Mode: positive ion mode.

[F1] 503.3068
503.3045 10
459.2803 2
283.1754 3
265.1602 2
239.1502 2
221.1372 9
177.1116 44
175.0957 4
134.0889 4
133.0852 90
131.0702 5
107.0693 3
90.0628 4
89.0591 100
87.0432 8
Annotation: Putatively undecaethylene glycol (C22H46O12, [M+H]+): OCCOCCOCCOCCOCCOCCOCCOCCOCCOCCOCCO. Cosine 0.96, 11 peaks. Observed at 2.5 min.
Peak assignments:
  503.3045: precursor
  221.1372: C10H21O5+
  177.1116: C8H17O4+
  175.0957: C8H15O4+
  133.0852: C6H13O3+
  131.0702: C6H11O3+
  107.0693: C4H11O3+
  89.0591: C4H9O2+
  87.0432: C4H7O2+

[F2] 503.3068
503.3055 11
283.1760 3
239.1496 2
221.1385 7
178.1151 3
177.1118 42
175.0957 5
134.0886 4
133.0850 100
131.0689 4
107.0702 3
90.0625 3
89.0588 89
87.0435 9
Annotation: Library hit: undecaethylene glycol; C22H46O12; [M+H]+; OCCOCCOCCOCCOCCOCCOCCOCCOCCOCCOCCO. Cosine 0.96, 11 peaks. Observed at 2.5 min.
Peak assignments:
  503.3055: precursor
  177.1118: C8H17O4+
  175.0957: C8H15O4+
  133.0850: C6H13O3+
  131.0689: C6H11O3+
  107.0702: C4H11O3+
  89.0588: C4H9O2+
  87.0435: C4H7O2+

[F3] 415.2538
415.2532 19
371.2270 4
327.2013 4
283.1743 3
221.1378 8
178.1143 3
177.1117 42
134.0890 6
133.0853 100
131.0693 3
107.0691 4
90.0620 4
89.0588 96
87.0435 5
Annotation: Ion formula C18H39O10+; adduct and structure open. Observed at 2.5 min.
Peak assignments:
  415.2532: precursor
  371.2270: C16H35O9+ (loss of C2H4O)
  221.1378: C10H21O5+ (loss of C8H18O5)
  177.1117: C8H17O4+
  133.0853: C6H13O3+
  89.0588: C4H9O2+
  87.0435: C4H7O2+

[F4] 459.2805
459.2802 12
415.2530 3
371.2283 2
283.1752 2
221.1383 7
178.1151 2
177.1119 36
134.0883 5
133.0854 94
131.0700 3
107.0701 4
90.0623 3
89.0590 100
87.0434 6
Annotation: C20H42O11, [M+H]+: decaethylene glycol or an isomer (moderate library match). OCCOCCOCCOCCOCCOCCOCCOCCOCCOCCO. Observed at 2.5 min.
Peak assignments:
  459.2802: precursor
  415.2530: C18H39O10+ (loss of C2H4O)
  221.1383: C10H21O5+
  177.1119: C8H17O4+
  133.0854: C6H13O3+
  131.0700: C6H11O3+
  107.0701: C4H11O3+
  89.0590: C4H9O2+
  87.0434: C4H7O2+

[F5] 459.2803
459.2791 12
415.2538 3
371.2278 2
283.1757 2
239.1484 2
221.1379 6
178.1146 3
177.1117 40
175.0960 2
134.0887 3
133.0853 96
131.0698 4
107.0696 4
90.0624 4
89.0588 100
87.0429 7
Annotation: [M+H]+ of C20H42O11. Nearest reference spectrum decaethylene glycol, OCCOCCOCCOCCOCCOCCOCCOCCOCCOCCO; the fit is partial, so an isomer is as likely. Observed at 2.5 min.
Peak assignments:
  459.2791: precursor
  239.1484: C10H23O6+
  221.1379: C10H21O5+
  177.1117: C8H17O4+
  175.0960: C8H15O4+
  133.0853: C6H13O3+
  131.0698: C6H11O3+
  107.0696: C4H11O3+
  89.0588: C4H9O2+
  87.0429: C4H7O2+

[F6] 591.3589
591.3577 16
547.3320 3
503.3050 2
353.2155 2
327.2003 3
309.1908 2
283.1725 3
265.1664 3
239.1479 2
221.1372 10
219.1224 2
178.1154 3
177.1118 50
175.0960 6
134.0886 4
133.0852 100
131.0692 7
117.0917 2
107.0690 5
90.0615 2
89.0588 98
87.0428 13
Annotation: [M+H]+ of HO-PEG13-OH (C26H54O14); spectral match. C(COCCOCCOCCOCCOCCOCCOCCOCCOCCO)OCCOCCOCCO. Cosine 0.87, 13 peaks. Observed at 2.7 min.
Peak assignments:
  591.3577: precursor
  221.1372: C10H21O5+
  177.1118: C8H17O4+
  175.0960: C8H15O4+
  133.0852: C6H13O3+
  131.0692: C6H11O3+
  89.0588: C4H9O2+
  87.0428: C4H7O2+

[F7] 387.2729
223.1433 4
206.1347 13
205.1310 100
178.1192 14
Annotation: Ion formula C20H36N4NaO2+; adduct and structure open. Observed at 2.8 min.
Peak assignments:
  205.1310: C10H18N2NaO+ (loss of C10H18N2O)
  178.1192: C9H17NNaO+

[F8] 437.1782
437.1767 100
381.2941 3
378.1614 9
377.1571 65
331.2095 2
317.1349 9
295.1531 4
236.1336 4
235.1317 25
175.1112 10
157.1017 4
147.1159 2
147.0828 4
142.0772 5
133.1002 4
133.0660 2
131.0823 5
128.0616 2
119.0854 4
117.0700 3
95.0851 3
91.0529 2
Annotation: C20H30NaO9+; most likely C20H30O9 as [M+Na]+. No structure assigned. Observed at 3.2 min.
Peak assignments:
  437.1767: precursor
  377.1571: C20H25O7+ (loss of H5NaO2)
  317.1349: C16H22NaO5+ (loss of C4H8O4)
  295.1531: C16H23O5+ (loss of C4H7NaO4)
  235.1317: C14H19O3+
  175.1112: C12H15O+
  133.1002: C10H13+
  119.0854: C9H11+
Ranked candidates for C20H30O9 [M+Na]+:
  C=C(CCOC(C)=O)CC1CC(OC(C)=O)C(OC(C)=O)C(CCOC(C)=O)O1, p=0.11
  CC(=O)OC(C)CC(CC(CC1CC2CC(CC(=O)O2)O1)OC(C)=O)OC(C)=O (in silico), p=0.09
  CC(=O)OC(C)CC(CC(CC1CC(OC(C)=O)C=CO1)OC(C)=O)OC(C)=O (in silico), p=0.05
  C=CC(CC(COC(C)=O)OC(C)=O)OC(C=C)CC(COC(C)=O)OC(C)=O, p=0.04
  other, p=0.71

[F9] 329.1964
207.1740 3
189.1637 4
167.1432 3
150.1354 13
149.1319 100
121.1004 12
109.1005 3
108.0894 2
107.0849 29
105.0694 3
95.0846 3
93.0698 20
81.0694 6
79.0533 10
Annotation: C17H29O6+; most likely C17H28O6 as [M+H]+. No structure assigned. Class: Carboxylic acids and derivatives. Observed at 4.0 min.
Peak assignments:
  189.1637: C14H21+ (loss of C3H8O6)
  149.1319: C11H17+ (loss of C6H12O6)
  121.1004: C9H13+
  107.0849: C8H11+
  93.0698: C7H9+
  81.0694: C6H9+
  79.0533: C6H7+

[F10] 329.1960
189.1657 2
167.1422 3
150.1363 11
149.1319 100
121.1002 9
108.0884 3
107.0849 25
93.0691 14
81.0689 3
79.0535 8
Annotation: C17H29O6+; most likely C17H28O6 as [M+H]+. No structure assigned. Class: Carboxylic acids and derivatives. Observed at 4.0 min.
Peak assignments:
  149.1319: C11H17+ (loss of C6H12O6)
  121.1002: C9H13+
  107.0849: C8H11+
  93.0691: C7H9+
  79.0535: C6H7+

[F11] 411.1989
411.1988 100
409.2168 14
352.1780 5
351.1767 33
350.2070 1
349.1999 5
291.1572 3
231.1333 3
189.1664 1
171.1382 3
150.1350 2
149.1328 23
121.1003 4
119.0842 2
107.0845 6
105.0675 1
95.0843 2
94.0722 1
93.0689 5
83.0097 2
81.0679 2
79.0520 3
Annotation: C19H32NaO8+; most likely C19H32O8 as [M+Na]+. No structure assigned. Observed at 4.0 min.
Peak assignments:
  411.1988: precursor
  351.1767: C17H28NaO6+ (loss of C2H4O2)
  291.1572: C17H23O4+ (loss of C2H9NaO4)
  149.1328: C11H17+
  121.1003: C9H13+
  119.0842: C9H11+
  107.0845: C8H11+
  95.0843: C7H11+
  93.0689: C7H9+
  83.0097: C2H4NaO2+

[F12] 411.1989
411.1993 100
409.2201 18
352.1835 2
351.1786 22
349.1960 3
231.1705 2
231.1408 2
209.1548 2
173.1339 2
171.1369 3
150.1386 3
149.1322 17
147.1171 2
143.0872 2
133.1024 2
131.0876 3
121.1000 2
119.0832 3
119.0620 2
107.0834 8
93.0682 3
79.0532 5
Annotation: C19H32NaO8+; most likely C19H32O8 as [M+Na]+. No structure assigned. Observed at 4.0 min.
Peak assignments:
  411.1993: precursor
  351.1786: C19H27O6+ (loss of H5NaO2)
  349.1960: C18H30NaO5+ (loss of CH2O3)
  231.1705: C14H24NaO+ (loss of C5H8O7)
  171.1369: C10H19O2+
  149.1322: C11H17+
  147.1171: C11H15+
  121.1000: C9H13+
  79.0532: C6H7+

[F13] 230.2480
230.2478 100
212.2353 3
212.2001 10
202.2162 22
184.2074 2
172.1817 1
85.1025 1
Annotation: C14H32NO+; most likely C14H31NO as [M+H]+. No structure assigned. Observed at 4.0 min.
Peak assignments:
  230.2478: precursor
  212.2353: C14H30N+ (loss of H2O)
  202.2162: C12H28NO+ (loss of C2H4)

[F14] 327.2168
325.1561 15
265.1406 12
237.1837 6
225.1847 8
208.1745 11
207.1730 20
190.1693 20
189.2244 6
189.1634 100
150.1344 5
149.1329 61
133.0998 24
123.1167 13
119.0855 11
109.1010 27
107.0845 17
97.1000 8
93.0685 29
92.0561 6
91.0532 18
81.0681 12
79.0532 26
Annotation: C18H31O5+; most likely C18H30O5 as [M+H]+. No structure assigned. Observed at 4.1 min.
Peak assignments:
  237.1837: C15H25O2+ (loss of C3H6O3)
  225.1847: C14H25O2+ (loss of C4H6O3)
  207.1730: C14H23O+ (loss of C4H8O4)
  189.1634: C14H21+ (loss of C4H10O5)
  133.0998: C10H13+ (loss of C8H18O5)
  123.1167: C9H15+
  119.0855: C9H11+
  109.1010: C8H13+
  107.0845: C8H11+
  97.1000: C7H13+
  93.0685: C7H9+
  91.0532: C7H7+
  79.0532: C6H7+

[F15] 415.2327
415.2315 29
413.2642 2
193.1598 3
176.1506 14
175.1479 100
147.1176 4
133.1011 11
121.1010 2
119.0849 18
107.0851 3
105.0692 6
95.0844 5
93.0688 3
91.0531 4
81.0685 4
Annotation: C21H35O8+; most likely C21H34O8 as [M+H]+. No structure assigned. Observed at 4.2 min.
Peak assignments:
  415.2315: precursor
  175.1479: C13H19+
  133.1011: C10H13+
  119.0849: C9H11+
  105.0692: C8H9+
  95.0844: C7H11+
Ranked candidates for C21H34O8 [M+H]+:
  CC(=O)OC(C)C=CC1=C(C)CC(OC2OC(CO)C(O)C(O)C2O)CC1(C)C (in silico), p=0.11
  other, p=0.89

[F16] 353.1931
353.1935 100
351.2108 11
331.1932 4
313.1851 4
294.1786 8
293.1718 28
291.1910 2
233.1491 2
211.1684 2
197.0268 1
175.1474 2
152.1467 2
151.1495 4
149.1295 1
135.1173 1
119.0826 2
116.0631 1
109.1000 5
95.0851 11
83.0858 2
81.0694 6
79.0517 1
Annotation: C17H30NaO6+; most likely C17H30O6 as [M+Na]+. No structure assigned. Observed at 4.3 min.
Peak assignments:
  353.1935: precursor
  293.1718: C15H26NaO4+ (loss of C2H4O2)
  291.1910: C16H28NaO3+ (loss of CH2O3)
  233.1491: C13H22NaO2+ (loss of C4H8O4)
  211.1684: C13H23O2+ (loss of C4H7NaO4)
  175.1474: C13H19+ (loss of C4H11NaO6)
  109.1000: C8H13+
  95.0851: C7H11+
  83.0858: C6H11+
  81.0694: C6H9+
Ranked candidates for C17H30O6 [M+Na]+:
  (3,7-diacetyloxy-2,8-dimethylnonan-5-yl) acetate, CC(=O)OC(CC(OC(C)=O)C(C)C)CC(OC(C)=O)C(C)C, p=0.11
  2,2-bis(acetyloxymethyl)nonyl acetate, CCCCCCCC(COC(C)=O)(COC(C)=O)COC(C)=O, p=0.11
  other, p=0.78

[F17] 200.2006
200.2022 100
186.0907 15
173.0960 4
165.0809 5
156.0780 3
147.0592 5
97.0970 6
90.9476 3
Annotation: Unknown. Observed at 4.3 min.

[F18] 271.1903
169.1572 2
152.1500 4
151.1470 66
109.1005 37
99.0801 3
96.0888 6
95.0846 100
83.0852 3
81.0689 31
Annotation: C15H27O4+; most likely C15H26O4 as [M+H]+. No structure assigned. Observed at 4.3 min.
Peak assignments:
  151.1470: C11H19+ (loss of C4H8O4)
  109.1005: C8H13+ (loss of C7H14O4)
  95.0846: C7H11+ (loss of C8H16O4)
  81.0689: C6H9+ (loss of C9H18O4)

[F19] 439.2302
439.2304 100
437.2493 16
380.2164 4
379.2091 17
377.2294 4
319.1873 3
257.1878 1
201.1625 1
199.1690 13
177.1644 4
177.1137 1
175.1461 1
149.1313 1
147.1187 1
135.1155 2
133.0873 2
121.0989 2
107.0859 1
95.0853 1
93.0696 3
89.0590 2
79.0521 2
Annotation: C21H36NaO8+; most likely C21H36O8 as [M+Na]+. No structure assigned. Class: Carboxylic acids and derivatives. Observed at 4.5 min.
Peak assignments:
  439.2304: precursor
  379.2091: C21H31O6+ (loss of H5NaO2)
  377.2294: C20H34NaO5+ (loss of CH2O3)
  319.1873: C17H28NaO4+ (loss of C4H8O4)
  201.1625: C15H21+
  199.1690: C12H23O2+
  149.1313: C11H17+
  135.1155: C10H15+
  107.0859: C8H11+
  95.0853: C7H11+
  93.0696: C7H9+
  89.0590: C4H9O2+

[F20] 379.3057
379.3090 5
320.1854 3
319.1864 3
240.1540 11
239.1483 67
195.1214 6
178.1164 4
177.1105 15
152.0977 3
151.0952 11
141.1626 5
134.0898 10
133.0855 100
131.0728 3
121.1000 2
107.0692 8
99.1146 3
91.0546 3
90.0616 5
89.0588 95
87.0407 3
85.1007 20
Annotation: C20H43O6+; most likely C20H42O6 as [M+H]+. No structure assigned. Class: Organooxygen compounds. Observed at 4.7 min.
Peak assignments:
  239.1483: C10H23O6+ (loss of C10H20)
  195.1214: C8H19O5+ (loss of C12H24O)
  177.1105: C8H17O4+
  151.0952: C6H15O4+
  141.1626: C10H21+
  133.0855: C6H13O3+
  107.0692: C4H11O3+
  89.0588: C4H9O2+
  85.1007: C6H13+
Ranked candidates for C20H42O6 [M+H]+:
  2-[2-[2-[2-(2-decoxyethoxy)ethoxy]ethoxy]ethoxy]ethanol, CCCCCCCCCCOCCOCCOCCOCCOCCO, p=0.43
  CCCCCCCCC(C)OCCOCCOCCOCCOCCO, p=0.17
  CCCCCCC(C)CCOCCOCCOCCOCCOCCO, p=0.04
  other, p=0.36

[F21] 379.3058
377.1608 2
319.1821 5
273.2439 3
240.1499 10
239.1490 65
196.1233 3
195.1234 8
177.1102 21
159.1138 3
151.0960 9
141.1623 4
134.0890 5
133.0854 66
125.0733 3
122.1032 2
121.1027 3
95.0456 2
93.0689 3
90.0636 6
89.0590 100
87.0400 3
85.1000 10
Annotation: C20H43O6+; most likely C20H42O6 as [M+H]+. No structure assigned. Observed at 4.7 min.
Peak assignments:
  151.0960: C6H15O4+
  141.1623: C10H21+
  133.0854: C6H13O3+
  89.0590: C4H9O2+
  85.1000: C6H13+
Ranked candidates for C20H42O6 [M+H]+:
  2-[2-[2-[2-(2-decoxyethoxy)ethoxy]ethoxy]ethoxy]ethanol, CCCCCCCCCCOCCOCCOCCOCCOCCO, p=0.43
  CCCCCCCCC(C)OCCOCCOCCOCCOCCO, p=0.17
  CCCCCCC(C)CCOCCOCCOCCOCCOCCO, p=0.04
  other, p=0.36

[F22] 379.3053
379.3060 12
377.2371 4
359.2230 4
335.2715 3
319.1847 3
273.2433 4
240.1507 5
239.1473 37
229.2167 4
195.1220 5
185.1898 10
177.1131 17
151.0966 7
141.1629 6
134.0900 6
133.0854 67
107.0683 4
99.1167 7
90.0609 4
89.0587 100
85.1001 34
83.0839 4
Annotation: C20H43O6+; most likely C20H42O6 as [M+H]+. No structure assigned. Observed at 4.7 min.
Peak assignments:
  379.3060: precursor
  239.1473: C10H23O6+ (loss of C10H20)
  195.1220: C8H19O5+ (loss of C12H24O)
  185.1898: C12H25O+ (loss of C8H18O5)
  151.0966: C6H15O4+
  141.1629: C10H21+
  133.0854: C6H13O3+
  99.1167: C7H15+
  89.0587: C4H9O2+
  85.1001: C6H13+
Ranked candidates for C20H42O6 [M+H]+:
  2-[2-[2-[2-(2-decoxyethoxy)ethoxy]ethoxy]ethoxy]ethanol, CCCCCCCCCCOCCOCCOCCOCCOCCO, p=0.43
  CCCCCCCCC(C)OCCOCCOCCOCCOCCO, p=0.17
  CCCCCCC(C)CCOCCOCCOCCOCCOCCO, p=0.04
  other, p=0.36

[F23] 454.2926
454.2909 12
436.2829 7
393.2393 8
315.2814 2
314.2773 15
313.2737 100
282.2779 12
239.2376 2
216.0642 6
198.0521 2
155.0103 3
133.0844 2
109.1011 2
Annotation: LPE 16:0, C21H44NO7P, [M+H]+; lysophosphatidylethanolamine by its class-specific fragments. Observed at 4.8 min.
Peak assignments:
  454.2909: precursor
  393.2393: C19H38O6P+ (loss of C2H7NO)
  282.2779: C18H36NO+ (loss of C3H9O6P)

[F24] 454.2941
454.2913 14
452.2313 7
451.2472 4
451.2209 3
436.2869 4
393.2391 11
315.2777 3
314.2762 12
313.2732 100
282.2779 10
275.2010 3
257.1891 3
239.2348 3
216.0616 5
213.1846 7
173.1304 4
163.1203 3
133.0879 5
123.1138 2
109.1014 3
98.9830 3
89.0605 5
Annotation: Level 3: LPE 16:0 | C21H44NO7P | [M+H]+. The spectrum gives chain length, not branching or attachment site. Observed at 4.8 min.
Peak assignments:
  454.2913: precursor
  393.2391: C19H38O6P+ (loss of C2H7NO)
  313.2732: C19H37O3+ (loss of C2H8NO4P)
  282.2779: C18H36NO+ (loss of C3H9O6P)
  216.0616: C5H15NO6P+
  213.1846: C13H25O2+

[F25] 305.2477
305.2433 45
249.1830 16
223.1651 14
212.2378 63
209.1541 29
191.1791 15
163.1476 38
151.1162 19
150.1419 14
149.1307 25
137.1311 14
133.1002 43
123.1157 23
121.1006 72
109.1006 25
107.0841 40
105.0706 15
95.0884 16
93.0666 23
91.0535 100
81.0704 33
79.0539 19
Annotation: Ion formula C20H33O2+; adduct and structure open. Observed at 4.8 min.
Peak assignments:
  305.2433: precursor
  249.1830: C16H25O2+ (loss of C4H8)
  191.1791: C14H23+ (loss of C6H10O2)
  163.1476: C12H19+ (loss of C8H14O2)
  137.1311: C10H17+ (loss of C10H16O2)
  133.1002: C10H13+ (loss of C10H20O2)
  123.1157: C9H15+ (loss of C11H18O2)
  121.1006: C9H13+ (loss of C11H20O2)
  109.1006: C8H13+ (loss of C12H20O2)
  107.0841: C8H11+ (loss of C12H22O2)
  91.0535: C7H7+
  81.0704: C6H9+
  79.0539: C6H7+

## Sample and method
Organism: Homo sapiens
Instrument: maXis
Extract: 90% ethanol-water
Material: feces (swab extract)
Study: AMG Veg 500 09222016
